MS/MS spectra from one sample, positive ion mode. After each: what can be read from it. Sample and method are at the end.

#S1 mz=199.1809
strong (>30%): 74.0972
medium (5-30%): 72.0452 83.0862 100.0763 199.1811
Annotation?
Ion C11H23N2O+, likely [M+H]+ of C11H22N2O; structure open. Class: Organic carbonic acids and derivatives. Elutes at 599 s.
Fragment ions: m/z 72.0452 C3H6NO+ loss of C8H17N; m/z 74.0972 C4H12N+ loss of C7H11NO; m/z 83.0862 C6H11+ loss of C5H12N2O; m/z 100.0763 C5H10NO+ loss of C6H13N; m/z 199.1811 C11H23N2O+ (precursor)
Possible structures for C11H22N2O [M+H]+ (probability): 3-cyclohexyl-1,1-diethylurea, CCN(CC)C(=O)NC1CCCCC1: 20%; none of these: 80%

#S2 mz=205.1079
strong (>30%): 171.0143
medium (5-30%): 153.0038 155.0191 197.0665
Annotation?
Not annotated. Elutes at 601 s.

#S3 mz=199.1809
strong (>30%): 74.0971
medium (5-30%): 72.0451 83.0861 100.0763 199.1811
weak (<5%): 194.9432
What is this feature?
Ion C11H23N2O+, likely [M+H]+ of C11H22N2O; structure open. Class: Organic carbonic acids and derivatives. Elutes at 604 s.
Fragment ions: m/z 72.0451 C3H6NO+ loss of C8H17N; m/z 74.0971 C4H12N+ loss of C7H11NO; m/z 83.0861 C6H11+ loss of C5H12N2O; m/z 100.0763 C5H10NO+ loss of C6H13N; m/z 199.1811 C11H23N2O+ (precursor)
Possible structures for C11H22N2O [M+H]+ (probability): 3-cyclohexyl-1,1-diethylurea, CCN(CC)C(=O)NC1CCCCC1: 20%; none of these: 80%

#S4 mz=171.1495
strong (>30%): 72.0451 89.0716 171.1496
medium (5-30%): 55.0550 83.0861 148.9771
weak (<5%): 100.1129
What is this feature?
Ion C9H19N2O+, likely [M+H]+ of C9H18N2O; structure open. Elutes at 609 s.
Fragment ions: m/z 55.0550 C4H7+ loss of C5H12N2O; m/z 72.0451 C3H6NO+ loss of C6H13N; m/z 83.0861 C6H11+ loss of C3H8N2O; m/z 89.0716 C3H9N2O+ loss of C6H10; m/z 100.1129 C6H14N+ loss of C3H5NO; m/z 171.1496 C9H19N2O+ (precursor)
Possible structures for C9H18N2O [M+H]+ (probability): 3-Cyclohexyl-1,1-dimethylurea, CN(C)C(=O)NC1CCCCC1: 28%; none of these: 72%

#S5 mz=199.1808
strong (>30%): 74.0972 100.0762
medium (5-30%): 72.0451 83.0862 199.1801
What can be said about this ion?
Ion C11H23N2O+, likely [M+H]+ of C11H22N2O; structure open. Class: Organic carbonic acids and derivatives. Elutes at 610 s.
Fragment ions: m/z 72.0451 C3H6NO+ loss of C8H17N; m/z 74.0972 C4H12N+ loss of C7H11NO; m/z 83.0862 C6H11+ loss of C5H12N2O; m/z 100.0762 C5H10NO+ loss of C6H13N; m/z 199.1801 C11H23N2O+ (precursor)
Possible structures for C11H22N2O [M+H]+ (probability): 3-cyclohexyl-1,1-diethylurea, CCN(CC)C(=O)NC1CCCCC1: 20%; none of these: 80%

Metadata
Sample origin: Synechococcus elongatus
Acquired on: Q Exactive HF
Preparation in this study: Cell pellets from exponentially growing cultures extracted with 20% or 80% MeOH; CutA protein flow-injected with extract; Q Exactive HF.
Study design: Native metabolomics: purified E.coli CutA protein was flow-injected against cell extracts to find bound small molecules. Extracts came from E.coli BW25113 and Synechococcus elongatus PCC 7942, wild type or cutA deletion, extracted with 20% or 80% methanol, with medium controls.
Treatment: CutA protein flow injection
Extract: 80% methanol
Genotype: wild type
Data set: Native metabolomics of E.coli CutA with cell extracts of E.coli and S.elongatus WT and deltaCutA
